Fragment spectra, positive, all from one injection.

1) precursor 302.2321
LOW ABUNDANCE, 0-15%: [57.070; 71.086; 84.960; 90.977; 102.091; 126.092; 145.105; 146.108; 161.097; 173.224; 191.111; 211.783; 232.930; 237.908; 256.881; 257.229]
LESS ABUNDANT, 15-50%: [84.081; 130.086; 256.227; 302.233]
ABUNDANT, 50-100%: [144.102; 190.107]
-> Fragments: 190.107 C8H16NO4+, 144.102 C7H14NO2+, 130.086 C6H12NO2+. Likely formula C16H31NO4 ([M+H]+, ion C16H32NO4+). Likely class: Carboxylic acids and derivatives. Retention 266 s.

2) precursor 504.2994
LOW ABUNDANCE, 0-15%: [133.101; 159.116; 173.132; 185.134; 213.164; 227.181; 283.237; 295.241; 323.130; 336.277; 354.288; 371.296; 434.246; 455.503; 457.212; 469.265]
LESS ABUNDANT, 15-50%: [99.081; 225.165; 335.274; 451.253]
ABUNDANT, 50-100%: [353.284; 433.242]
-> No confident match or formula. Retention 263 s.

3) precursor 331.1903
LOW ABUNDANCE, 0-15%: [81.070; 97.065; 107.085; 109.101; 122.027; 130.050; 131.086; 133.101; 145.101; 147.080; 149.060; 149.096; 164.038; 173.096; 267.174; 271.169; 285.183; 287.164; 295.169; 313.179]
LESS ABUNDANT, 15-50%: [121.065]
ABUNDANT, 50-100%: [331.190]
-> Main product ions: 313.179 C20H25O3+, 267.174 C19H23O+, 173.096 C12H13O+, 121.065 C8H9O+. Likely formula C20H26O4 ([M+H]+, ion C20H27O4+). Retention 264 s.
Possible structures for C20H26O4 [M+H]+ (probability): CC12CCC(=O)C=C1CCC1C2C(=O)CC2(C)C(C(=O)O)CCC12 (in silico) 17%; CC12C=CC(=O)CC1=CCC1C2CCC2(C)C1CCC2(O)C(=O)O 4%; none of these 79%
